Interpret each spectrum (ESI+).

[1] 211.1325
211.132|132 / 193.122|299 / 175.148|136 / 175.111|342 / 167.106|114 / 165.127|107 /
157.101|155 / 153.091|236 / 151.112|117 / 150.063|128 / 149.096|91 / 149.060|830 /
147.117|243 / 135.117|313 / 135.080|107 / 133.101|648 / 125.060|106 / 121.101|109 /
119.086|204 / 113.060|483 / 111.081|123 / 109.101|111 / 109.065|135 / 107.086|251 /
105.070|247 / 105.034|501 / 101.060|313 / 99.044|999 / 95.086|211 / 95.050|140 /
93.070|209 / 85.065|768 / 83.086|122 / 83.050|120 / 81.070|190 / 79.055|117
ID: Ion formula C12H19O3+; adduct and structure open. Observed at 225 s.
Peaks: 211.132 C12H19O3+ precursor | 193.122 C12H17O2+ (H2O lost) | 175.111 C12H15O+ (2 H2O lost) | 167.106 C10H15O2+ (C2H4O lost) | 165.127 C11H17O+ (CH2O2 lost) | 157.101 C12H13+ (3 H2O lost) | 153.091 C9H13O2+ (C3H6O lost) | 151.112 C10H15O+ (C2H4O2 lost) | 149.060 C9H9O2+ (C3H10O lost) | 147.117 C11H15+ (CH2O2 + H2O lost) | 135.117 C10H15+ (C2H4O3 lost) | 125.060 C7H9O2+ (C5H10O lost) | 119.086 C9H11+ (C3H8O3 lost) | 113.060 C6H9O2+ (C6H10O lost) | 111.081 C7H11O+ | 109.101 C8H13+ | 109.065 C7H9O+ | 107.086 C8H11+ | 105.070 C8H9+ | 105.034 C7H5O+ | 101.060 C5H9O2+ | 99.044 C5H7O2+ | 95.086 C7H11+ | 95.050 C6H7O+ | 93.070 C7H9+ | 85.065 C5H9O+ | 83.086 C6H11+ | 83.050 C5H7O+ | 81.070 C6H9+ | 79.055 C6H7+

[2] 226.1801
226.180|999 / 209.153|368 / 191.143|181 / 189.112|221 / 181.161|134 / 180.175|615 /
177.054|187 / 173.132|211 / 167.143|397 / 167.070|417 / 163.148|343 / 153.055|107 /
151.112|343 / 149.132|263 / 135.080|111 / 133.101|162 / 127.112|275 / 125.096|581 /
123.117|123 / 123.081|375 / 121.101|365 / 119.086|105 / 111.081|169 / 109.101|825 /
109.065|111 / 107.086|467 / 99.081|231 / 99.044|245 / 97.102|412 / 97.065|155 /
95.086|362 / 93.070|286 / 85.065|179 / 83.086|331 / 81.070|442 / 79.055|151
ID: Ion formula C13H24NO2+; adduct and structure open. Observed at 227 s.
Peaks: 226.180 C13H24NO2+ precursor | 209.153 C13H21O2+ (NH3 lost) | 191.143 C13H19O+ (H2O + NH3 lost) | 180.175 C12H22N+ (CH2O2 lost) | 173.132 C13H17+ (2 H2O + NH3 lost) | 167.143 C11H19O+ (C2H5NO lost) | 163.148 C12H19+ (CH5NO2 lost) | 151.112 C10H15O+ (C3H9NO lost) | 149.132 C11H17+ (C2H7NO2 lost) | 127.112 C8H15O+ (C5H9NO lost) | 123.117 C9H15+ | 119.086 C9H11+ | 111.081 C7H11O+ | 109.101 C8H13+ | 109.065 C7H9O+ | 107.086 C8H11+ | 99.081 C6H11O+ | 99.044 C5H7O2+ | 97.102 C7H13+ | 97.065 C6H9O+ | 95.086 C7H11+ | 93.070 C7H9+ | 85.065 C5H9O+ | 83.086 C6H11+ | 81.070 C6H9+ | 79.055 C6H7+

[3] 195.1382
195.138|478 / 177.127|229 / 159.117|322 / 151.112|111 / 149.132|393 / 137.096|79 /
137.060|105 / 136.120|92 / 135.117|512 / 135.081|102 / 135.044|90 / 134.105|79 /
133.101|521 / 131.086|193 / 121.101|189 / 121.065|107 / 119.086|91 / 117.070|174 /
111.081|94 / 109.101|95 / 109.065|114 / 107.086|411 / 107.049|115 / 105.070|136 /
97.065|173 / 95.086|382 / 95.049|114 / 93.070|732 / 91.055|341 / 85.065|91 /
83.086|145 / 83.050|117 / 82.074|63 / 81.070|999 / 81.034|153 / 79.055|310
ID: Ion formula C12H19O2+; adduct and structure open. Observed at 229 s.
Peaks: 195.138 C12H19O2+ precursor | 177.127 C12H17O+ (H2O lost) | 159.117 C12H15+ (2 H2O lost) | 151.112 C10H15O+ (C2H4O lost) | 149.132 C11H17+ (CH2O2 lost) | 137.096 C9H13O+ (C3H6O lost) | 137.060 C8H9O2+ (C4H10 lost) | 135.117 C10H15+ (C2H4O2 lost) | 131.086 C10H11+ (C2H8O2 lost) | 121.065 C8H9O+ (C4H10O lost) | 119.086 C9H11+ (C3H8O2 lost) | 117.070 C9H9+ (C3H10O2 lost) | 111.081 C7H11O+ (C5H8O lost) | 109.101 C8H13+ (C4H6O2 lost) | 109.065 C7H9O+ (C5H10O lost) | 107.086 C8H11+ (C4H8O2 lost) | 107.049 C7H7O+ (C5H12O lost) | 105.070 C8H9+ (C4H10O2 lost) | 97.065 C6H9O+ (C6H10O lost) | 95.086 C7H11+ | 95.049 C6H7O+ | 93.070 C7H9+ | 91.055 C7H7+ | 85.065 C5H9O+ | 83.086 C6H11+ | 83.050 C5H7O+ | 81.070 C6H9+ | 81.034 C5H5O+ | 79.055 C6H7+

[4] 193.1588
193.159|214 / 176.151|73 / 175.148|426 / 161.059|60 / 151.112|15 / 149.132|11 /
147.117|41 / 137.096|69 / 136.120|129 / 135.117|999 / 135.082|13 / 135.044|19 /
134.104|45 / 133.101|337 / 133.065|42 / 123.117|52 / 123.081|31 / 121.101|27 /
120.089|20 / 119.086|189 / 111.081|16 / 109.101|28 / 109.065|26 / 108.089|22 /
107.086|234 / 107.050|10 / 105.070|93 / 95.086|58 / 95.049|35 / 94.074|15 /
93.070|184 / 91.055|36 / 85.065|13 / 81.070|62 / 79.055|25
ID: Likely formula C13H20O ([M+H]+, ion C13H21O+). Observed at 216 s.
Peaks: 193.159 C13H21O+ precursor | 175.148 C13H19+ (H2O lost) | 147.117 C11H15+ (C2H6O lost) | 137.096 C9H13O+ (C4H8 lost) | 135.117 C10H15+ (C3H6O lost) | 123.117 C9H15+ (C4H6O lost) | 119.086 C9H11+ (C4H10O lost) | 107.086 C8H11+ (C5H10O lost) | 105.070 C8H9+ (C5H12O lost) | 95.086 C7H11+ (C6H10O lost) | 93.070 C7H9+ | 81.070 C6H9+
Possible structures for C13H20O [M+H]+ (probability): Ionone, CC(=O)C=CC1C(C)=CCCC1(C)C: 0.10 | 1-(3-methyl-6-prop-1-en-2-ylcyclohex-2-en-1-yl)propan-2-one, C=C(C)C1CCC(C)=CC1CC(C)=O: 0.05 | pseudoionone, CC(=O)C=CC=C(C)CCC=C(C)C: 0.04 | something else: 0.81

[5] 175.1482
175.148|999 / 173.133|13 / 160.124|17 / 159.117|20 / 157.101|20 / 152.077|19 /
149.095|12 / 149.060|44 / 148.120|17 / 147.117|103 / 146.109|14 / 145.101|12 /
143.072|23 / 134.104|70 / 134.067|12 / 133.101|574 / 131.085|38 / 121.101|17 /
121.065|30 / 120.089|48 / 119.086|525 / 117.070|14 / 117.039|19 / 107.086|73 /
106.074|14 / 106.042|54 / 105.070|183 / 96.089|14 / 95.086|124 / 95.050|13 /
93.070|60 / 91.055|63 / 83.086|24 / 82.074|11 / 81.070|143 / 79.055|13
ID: Ion formula C13H19+; adduct and structure open. Observed at 217 s.
Peaks: 175.148 C13H19+ precursor | 147.117 C11H15+ (C2H4 lost) | 131.085 C10H11+ (C3H8 lost) | 119.086 C9H11+ (C4H8 lost) | 107.086 C8H11+ (C5H8 lost) | 105.070 C8H9+ (C5H10 lost) | 95.086 C7H11+ (C6H8 lost) | 93.070 C7H9+ (C6H10 lost) | 91.055 C7H7+ (C6H12 lost) | 83.086 C6H11+ (C7H8 lost) | 81.070 C6H9+ (C7H10 lost)
Possible structures for C13H20O [M+H-H2O]+ (probability): 2,5,5-trimethyl-1,3,6,7-tetrahydronaphthalen-2-ol, CC1(O)CC=C2C(=CCCC2(C)C)C1: 0.12 | CC1=CC2=CC(O)CC(C)(C)C2CC1 (in silico): 0.03 | something else: 0.85

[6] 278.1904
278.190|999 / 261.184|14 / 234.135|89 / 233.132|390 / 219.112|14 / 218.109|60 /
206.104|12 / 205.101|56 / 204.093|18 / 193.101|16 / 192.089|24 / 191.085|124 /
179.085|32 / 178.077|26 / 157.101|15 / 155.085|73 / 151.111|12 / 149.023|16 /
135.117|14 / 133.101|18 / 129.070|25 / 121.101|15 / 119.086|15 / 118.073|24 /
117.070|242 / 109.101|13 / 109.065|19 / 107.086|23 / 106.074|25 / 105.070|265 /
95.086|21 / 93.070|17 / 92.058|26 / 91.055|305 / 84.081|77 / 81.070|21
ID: [M+H]+, C20H23N, CN(C)CCC=C1c2ccccc2CCc2ccccc21, Amitriptyline [level 2]. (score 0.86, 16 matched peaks). Observed at 233 s.
Peaks: 278.190 C20H24N+ precursor | 233.132 C18H17+ (C2H7N lost) | 218.109 C17H14+• | 205.101 C16H13+ from *C=C1c2ccccc2CCc2ccccc21 | 193.101 C15H13+ (C5H11N lost) | 191.085 C15H11+ (C5H13N lost) | 179.085 C14H11+ (C6H13N lost) | 155.085 C12H11+ | 129.070 C10H9+ | 117.070 C9H9+ | 105.070 C8H9+ | 91.055 C7H7+ benzyl/tropylium | 84.081 C5H10N+

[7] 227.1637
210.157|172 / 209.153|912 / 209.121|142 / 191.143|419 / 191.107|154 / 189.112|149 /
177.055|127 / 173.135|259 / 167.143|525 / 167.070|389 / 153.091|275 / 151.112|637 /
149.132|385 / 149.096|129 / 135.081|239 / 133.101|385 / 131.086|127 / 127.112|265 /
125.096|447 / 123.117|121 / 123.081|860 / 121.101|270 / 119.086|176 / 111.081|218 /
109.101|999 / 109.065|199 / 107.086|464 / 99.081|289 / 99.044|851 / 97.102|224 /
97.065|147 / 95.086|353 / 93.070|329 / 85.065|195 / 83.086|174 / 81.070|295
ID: Likely formula C13H22O3 ([M+H]+, ion C13H23O3+). Observed at 232 s.
Peaks: 209.153 C13H21O2+ (H2O lost) | 191.143 C13H19O+ (2 H2O lost) | 167.143 C11H19O+ (C2H4O2 lost) | 153.091 C9H13O2+ (C4H10O lost) | 151.112 C10H15O+ (C3H8O2 lost) | 149.132 C11H17+ (C2H6O3 lost) | 131.086 C10H11+ (C3H12O3 lost) | 127.112 C8H15O+ | 123.117 C9H15+ | 119.086 C9H11+ | 111.081 C7H11O+ | 109.101 C8H13+ | 109.065 C7H9O+ | 107.086 C8H11+ | 99.081 C6H11O+ | 99.044 C5H7O2+ | 97.102 C7H13+ | 97.065 C6H9O+ | 95.086 C7H11+ | 93.070 C7H9+ | 85.065 C5H9O+ | 83.086 C6H11+ | 81.070 C6H9+

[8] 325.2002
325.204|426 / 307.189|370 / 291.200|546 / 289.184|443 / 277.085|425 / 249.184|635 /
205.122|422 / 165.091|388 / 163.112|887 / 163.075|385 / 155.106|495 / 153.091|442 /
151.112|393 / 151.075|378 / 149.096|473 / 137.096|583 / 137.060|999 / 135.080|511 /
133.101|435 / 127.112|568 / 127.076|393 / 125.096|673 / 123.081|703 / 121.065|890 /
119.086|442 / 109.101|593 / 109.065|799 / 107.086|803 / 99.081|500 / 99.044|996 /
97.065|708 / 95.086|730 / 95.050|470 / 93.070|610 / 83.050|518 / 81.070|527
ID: Ion formula C18H29O5+; adduct and structure open. Observed at 216 s.
Peaks: 325.204 C18H29O5+ precursor | 307.189 C18H27O4+ (H2O lost) | 249.184 C16H25O2+ (C2H4O3 lost) | 205.122 C13H17O2+ | 165.091 C10H13O2+ | 163.112 C11H15O+ | 163.075 C10H11O2+ | 155.106 C9H15O2+ | 153.091 C9H13O2+ | 151.112 C10H15O+ | 151.075 C9H11O2+ | 137.096 C9H13O+ | 137.060 C8H9O2+ | 127.112 C8H15O+ | 127.076 C7H11O2+ | 121.065 C8H9O+ | 119.086 C9H11+ | 109.101 C8H13+ | 109.065 C7H9O+ | 107.086 C8H11+ | 99.081 C6H11O+ | 99.044 C5H7O2+ | 97.065 C6H9O+ | 95.086 C7H11+ | 95.050 C6H7O+ | 93.070 C7H9+ | 83.050 C5H7O+ | 81.070 C6H9+

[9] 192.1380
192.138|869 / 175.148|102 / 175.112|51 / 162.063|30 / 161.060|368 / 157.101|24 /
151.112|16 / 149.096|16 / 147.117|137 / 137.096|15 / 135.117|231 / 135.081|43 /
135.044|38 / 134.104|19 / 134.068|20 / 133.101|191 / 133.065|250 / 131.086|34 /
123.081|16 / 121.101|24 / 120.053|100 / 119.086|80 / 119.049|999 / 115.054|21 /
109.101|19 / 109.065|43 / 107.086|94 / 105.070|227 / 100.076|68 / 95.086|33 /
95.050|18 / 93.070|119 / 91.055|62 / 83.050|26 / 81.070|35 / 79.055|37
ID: Ion formula C12H18NO+; adduct and structure open. Observed at 234 s.
Peaks: 192.138 C12H18NO+ precursor | 175.112 C12H15O+ (NH3 lost) | 147.117 C11H15+ (CH3NO lost) | 135.117 C10H15+ (C2H3NO lost) | 133.065 C9H9O+ (C3H9N lost) | 119.086 C9H11+ (C3H7NO lost) | 119.049 C8H7O+ (C4H11N lost) | 109.065 C7H9O+ (C5H9N lost) | 107.086 C8H11+ (C4H7NO lost) | 105.070 C8H9+ (C4H9NO lost) | 100.076 C5H10NO+ (C7H8 lost) | 93.070 C7H9+ (C5H9NO lost) | 91.055 C7H7+

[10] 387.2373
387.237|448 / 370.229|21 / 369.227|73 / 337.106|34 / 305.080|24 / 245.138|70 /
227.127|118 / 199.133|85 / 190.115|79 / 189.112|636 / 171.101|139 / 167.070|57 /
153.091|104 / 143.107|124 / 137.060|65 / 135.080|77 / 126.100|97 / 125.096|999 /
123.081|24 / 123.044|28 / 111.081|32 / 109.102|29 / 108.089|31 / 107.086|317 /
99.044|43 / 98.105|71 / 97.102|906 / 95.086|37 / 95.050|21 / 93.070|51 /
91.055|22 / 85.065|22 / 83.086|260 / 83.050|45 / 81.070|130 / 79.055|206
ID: Ion formula C20H35O7+; adduct and structure open. Observed at 228 s.
Peaks: 387.237 C20H35O7+ precursor | 369.227 C20H33O6+ (H2O lost) | 245.138 C12H21O5+ | 227.127 C12H19O4+ | 199.133 C11H19O3+ | 189.112 C9H17O4+ | 171.101 C9H15O3+ | 167.070 C9H11O3+ | 153.091 C9H13O2+ | 143.107 C8H15O2+ | 137.060 C8H9O2+ | 107.086 C8H11+ | 99.044 C5H7O2+ | 97.102 C7H13+ | 93.070 C7H9+ | 83.086 C6H11+ | 83.050 C5H7O+ | 81.070 C6H9+ | 79.055 C6H7+

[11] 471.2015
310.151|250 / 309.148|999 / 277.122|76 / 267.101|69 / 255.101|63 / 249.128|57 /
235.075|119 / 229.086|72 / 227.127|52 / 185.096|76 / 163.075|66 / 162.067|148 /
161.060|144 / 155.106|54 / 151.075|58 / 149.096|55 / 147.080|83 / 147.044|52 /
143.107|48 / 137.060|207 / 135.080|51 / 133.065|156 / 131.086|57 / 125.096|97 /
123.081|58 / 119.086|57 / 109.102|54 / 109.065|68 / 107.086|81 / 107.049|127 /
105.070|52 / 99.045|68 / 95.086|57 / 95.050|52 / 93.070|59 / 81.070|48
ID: Tentative composition C26H31O8+. Observed at 218 s.
Peaks: 309.148 C20H21O3+ | 277.122 C19H17O2+ | 267.101 C17H15O3+ | 255.101 C16H15O3+ | 249.128 C18H17O+ | 235.075 C16H11O2+ | 229.086 C14H13O3+ | 227.127 C12H19O4+ | 185.096 C13H13O+ | 163.075 C10H11O2+ | 162.067 C10H10O2+• | 161.060 C10H9O2+ | 155.106 C9H15O2+ | 151.075 C9H11O2+ | 147.080 C10H11O+ | 147.044 C9H7O2+ | 143.107 C8H15O2+ | 137.060 C8H9O2+ | 133.065 C9H9O+ | 131.086 C10H11+ | 119.086 C9H11+ | 109.102 C8H13+ | 109.065 C7H9O+ | 107.086 C8H11+ | 107.049 C7H7O+ | 105.070 C8H9+ | 99.045 C5H7O2+ | 95.086 C7H11+ | 95.050 C6H7O+ | 93.070 C7H9+ | 81.070 C6H9+

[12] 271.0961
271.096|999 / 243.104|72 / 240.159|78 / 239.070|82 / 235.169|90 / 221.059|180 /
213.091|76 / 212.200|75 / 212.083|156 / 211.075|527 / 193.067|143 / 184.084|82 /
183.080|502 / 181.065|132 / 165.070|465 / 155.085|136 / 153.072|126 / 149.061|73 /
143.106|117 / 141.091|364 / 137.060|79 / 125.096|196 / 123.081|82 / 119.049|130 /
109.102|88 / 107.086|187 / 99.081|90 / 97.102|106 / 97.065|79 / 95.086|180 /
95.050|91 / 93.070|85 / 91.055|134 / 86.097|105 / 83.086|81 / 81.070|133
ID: Precursor ion composition C16H15O4+; no structure assigned. Observed at 222 s.
Peaks: 271.096 C16H15O4+ precursor | 239.070 C15H11O3+ (CH4O lost) | 221.059 C15H9O2+ (CH6O2 lost) | 213.091 C14H13O2+ (C2H2O2 lost) | 212.083 C14H12O2+• | 211.075 C14H11O2+ (C2H4O2 lost) | 183.080 C13H11O+ (C3H4O3 lost) | 181.065 C13H9O+ (C3H6O3 lost) | 165.070 C13H9+ | 155.085 C12H11+ | 137.060 C8H9O2+ | 119.049 C8H7O+ | 107.086 C8H11+ | 97.065 C6H9O+ | 95.050 C6H7O+ | 93.070 C7H9+ | 91.055 C7H7+ | 81.070 C6H9+

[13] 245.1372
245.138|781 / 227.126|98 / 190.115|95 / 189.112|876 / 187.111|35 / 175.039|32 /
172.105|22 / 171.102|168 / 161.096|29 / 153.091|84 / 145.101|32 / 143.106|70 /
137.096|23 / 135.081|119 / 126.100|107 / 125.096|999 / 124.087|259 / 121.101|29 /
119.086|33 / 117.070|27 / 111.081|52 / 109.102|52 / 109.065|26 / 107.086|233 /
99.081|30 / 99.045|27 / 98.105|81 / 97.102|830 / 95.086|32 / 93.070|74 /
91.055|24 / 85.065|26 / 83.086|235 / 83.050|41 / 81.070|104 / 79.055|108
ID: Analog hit: Diethyl 2-methyl-3-oxosuccinate | CCOC(=O)C(=O)C(C)C(=O)OCC | [M+H]+ | delta +42.0470 | +C3H6. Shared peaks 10, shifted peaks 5. So [M+H]+ of C12H20O5. Treat the relationship as a lead only. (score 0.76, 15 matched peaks). Observed at 238 s.
Peaks: 245.138 C12H21O5+ precursor | 189.112 C9H17O4+ (C3H4O lost) | 171.102 C9H15O3+ (C3H6O2 lost) | 161.096 C11H13O+ (CH8O4 lost) | 153.091 C9H13O2+ (C3H8O3 lost) | 111.081 C7H11O+ | 109.102 C8H13+ | 107.086 C8H11+ | 99.081 C6H11O+ | 97.102 C7H13+ | 93.070 C7H9+ | 83.086 C6H11+ | 81.070 C6H9+ | 79.055 C6H7+

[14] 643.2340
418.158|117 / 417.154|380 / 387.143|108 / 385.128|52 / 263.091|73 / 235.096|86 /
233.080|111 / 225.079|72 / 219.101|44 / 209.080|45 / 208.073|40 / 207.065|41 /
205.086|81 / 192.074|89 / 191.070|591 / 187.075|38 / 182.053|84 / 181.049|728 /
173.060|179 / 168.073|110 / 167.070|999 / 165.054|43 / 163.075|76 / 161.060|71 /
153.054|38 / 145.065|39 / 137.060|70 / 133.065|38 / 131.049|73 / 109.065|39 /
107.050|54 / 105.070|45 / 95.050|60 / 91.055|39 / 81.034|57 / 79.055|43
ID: Likely formula C33H38O13 ([M+H]+, ion C33H39O13+). Observed at 221 s.
Peaks: 417.154 C22H25O8+ | 387.143 C21H23O7+ | 385.128 C21H21O7+ | 263.091 C14H15O5+ | 235.096 C13H15O4+ | 233.080 C13H13O4+ | 219.101 C13H15O3+ | 209.080 C11H13O4+ | 207.065 C11H11O4+ | 205.086 C12H13O3+ | 191.070 C11H11O3+ | 181.049 C9H9O4+ | 173.060 C11H9O2+ | 167.070 C9H11O3+ | 165.054 C9H9O3+ | 163.075 C10H11O2+ | 161.060 C10H9O2+ | 137.060 C8H9O2+ | 131.049 C9H7O+ | 107.050 C7H7O+ | 105.070 C8H9+ | 95.050 C6H7O+ | 81.034 C5H5O+ | 79.055 C6H7+

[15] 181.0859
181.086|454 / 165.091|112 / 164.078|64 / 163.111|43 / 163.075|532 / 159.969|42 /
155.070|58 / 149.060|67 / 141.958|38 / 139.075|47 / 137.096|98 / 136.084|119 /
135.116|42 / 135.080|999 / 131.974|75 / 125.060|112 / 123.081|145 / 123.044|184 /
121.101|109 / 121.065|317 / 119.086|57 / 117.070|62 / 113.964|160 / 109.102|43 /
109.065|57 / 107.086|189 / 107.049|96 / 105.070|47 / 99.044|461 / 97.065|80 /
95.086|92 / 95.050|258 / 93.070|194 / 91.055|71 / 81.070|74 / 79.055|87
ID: Ion formula C10H13O3+; adduct and structure open. Observed at 215 s.
Peaks: 181.086 C10H13O3+ precursor | 163.075 C10H11O2+ (H2O lost) | 155.070 C8H11O3+ (C2H2 lost) | 149.060 C9H9O2+ (CH4O lost) | 139.075 C8H11O2+ (C2H2O lost) | 137.096 C9H13O+ (CO2 lost) | 125.060 C7H9O2+ (C3H4O lost) | 123.044 C7H7O2+ (C3H6O lost) | 121.065 C8H9O+ (C2H4O2 lost) | 119.086 C9H11+ (CH2O3 lost) | 117.070 C9H9+ (CH2O2 + H2O lost) | 109.102 C8H13+ (C2O3 lost) | 109.065 C7H9O+ (C3H4O2 lost) | 107.086 C8H11+ (C2H2O3 lost) | 107.049 C7H7O+ (C3H6O2 lost) | 105.070 C8H9+ (C2H4O3 lost) | 99.044 C5H7O2+ (C5H6O lost) | 97.065 C6H9O+ (C4H4O2 lost) | 95.086 C7H11+ (C3H2O3 lost) | 95.050 C6H7O+ (C4H6O2 lost) | 93.070 C7H9+ (C3H4O3 lost) | 91.055 C7H7+ (C3H6O3 lost) | 81.070 C6H9+ | 79.055 C6H7+

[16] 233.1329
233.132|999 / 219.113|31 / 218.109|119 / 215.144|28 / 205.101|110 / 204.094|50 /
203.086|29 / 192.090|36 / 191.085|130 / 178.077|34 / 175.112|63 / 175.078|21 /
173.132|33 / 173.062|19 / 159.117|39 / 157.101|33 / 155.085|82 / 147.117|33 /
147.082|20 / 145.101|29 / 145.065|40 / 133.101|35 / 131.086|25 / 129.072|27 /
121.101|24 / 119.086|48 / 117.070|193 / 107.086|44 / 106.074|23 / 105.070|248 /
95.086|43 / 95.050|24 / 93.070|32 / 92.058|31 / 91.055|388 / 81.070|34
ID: Ion formula C18H17+; adduct and structure open. Observed at 228 s.
Peaks: 233.132 C18H17+ precursor | 218.109 C17H14+• | 205.101 C16H13+ (C2H4 lost) | 204.094 C16H12+• | 203.086 C16H11+ (C2H6 lost) | 191.085 C15H11+ (C3H6 lost) | 157.101 C12H13+ (C6H4 lost) | 155.085 C12H11+ (C6H6 lost) | 145.101 C11H13+ (C7H4 lost) | 131.086 C10H11+ | 119.086 C9H11+ | 117.070 C9H9+ | 107.086 C8H11+ | 105.070 C8H9+ | 95.086 C7H11+ | 93.070 C7H9+ | 91.055 C7H7+ | 81.070 C6H9+
Possible structures (probability): C=CC=C1c2ccccc2CCc2ccccc21 as [M+H]+: 0.11 | OCCC=C1c2ccccc2CCc2ccccc21 as [M+H-H2O]+: 0.03 | something else: 0.86

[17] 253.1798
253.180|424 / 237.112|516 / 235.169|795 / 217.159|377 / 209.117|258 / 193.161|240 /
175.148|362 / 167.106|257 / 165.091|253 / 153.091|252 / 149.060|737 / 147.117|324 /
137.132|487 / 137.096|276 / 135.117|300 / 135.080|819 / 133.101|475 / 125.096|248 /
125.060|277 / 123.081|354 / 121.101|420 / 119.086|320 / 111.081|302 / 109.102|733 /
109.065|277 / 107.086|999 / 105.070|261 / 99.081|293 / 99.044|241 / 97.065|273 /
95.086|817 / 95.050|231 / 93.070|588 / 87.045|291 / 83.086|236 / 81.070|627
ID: Likely formula C15H24O3 ([M+H]+, ion C15H25O3+). Observed at 237 s.
Peaks: 253.180 C15H25O3+ precursor | 235.169 C15H23O2+ (H2O lost) | 217.159 C15H21O+ (2 H2O lost) | 209.117 C12H17O3+ (C3H8 lost) | 175.148 C13H19+ (C2H6O3 lost) | 167.106 C10H15O2+ (C5H10O lost) | 165.091 C10H13O2+ (C5H12O lost) | 153.091 C9H13O2+ | 147.117 C11H15+ | 137.132 C10H17+ | 137.096 C9H13O+ | 135.117 C10H15+ | 125.060 C7H9O2+ | 119.086 C9H11+ | 111.081 C7H11O+ | 109.102 C8H13+ | 109.065 C7H9O+ | 107.086 C8H11+ | 105.070 C8H9+ | 99.081 C6H11O+ | 99.044 C5H7O2+ | 97.065 C6H9O+ | 95.086 C7H11+ | 95.050 C6H7O+ | 93.070 C7H9+ | 87.045 C4H7O2+ | 83.086 C6H11+ | 81.070 C6H9+

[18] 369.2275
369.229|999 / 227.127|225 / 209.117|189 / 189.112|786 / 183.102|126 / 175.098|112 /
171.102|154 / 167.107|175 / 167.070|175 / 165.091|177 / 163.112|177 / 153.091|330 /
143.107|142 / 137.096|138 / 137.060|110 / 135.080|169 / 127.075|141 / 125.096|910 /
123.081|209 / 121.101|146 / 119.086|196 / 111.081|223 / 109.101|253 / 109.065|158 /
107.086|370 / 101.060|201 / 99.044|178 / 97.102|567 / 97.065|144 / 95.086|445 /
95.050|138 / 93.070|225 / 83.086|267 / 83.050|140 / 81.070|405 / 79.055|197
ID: Ion formula C20H33O6+; adduct and structure open. Observed at 230 s.
Peaks: 369.229 C20H33O6+ precursor | 227.127 C12H19O4+ | 209.117 C12H17O3+ | 189.112 C9H17O4+ | 183.102 C10H15O3+ | 171.102 C9H15O3+ | 167.107 C10H15O2+ | 167.070 C9H11O3+ | 165.091 C10H13O2+ | 163.112 C11H15O+ | 153.091 C9H13O2+ | 143.107 C8H15O2+ | 137.096 C9H13O+ | 137.060 C8H9O2+ | 127.075 C7H11O2+ | 119.086 C9H11+ | 111.081 C7H11O+ | 109.101 C8H13+ | 109.065 C7H9O+ | 107.086 C8H11+ | 101.060 C5H9O2+ | 99.044 C5H7O2+ | 97.102 C7H13+ | 97.065 C6H9O+ | 95.086 C7H11+ | 95.050 C6H7O+ | 93.070 C7H9+ | 83.086 C6H11+ | 83.050 C5H7O+ | 81.070 C6H9+ | 79.055 C6H7+

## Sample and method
Listed for the study as a whole: Homo sapiens, environmental samples
Instrument: Orbitrap (Q-Exactive)
Preparation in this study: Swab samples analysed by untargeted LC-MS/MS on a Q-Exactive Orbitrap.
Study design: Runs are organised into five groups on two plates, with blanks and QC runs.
Sample metadata: material: swab
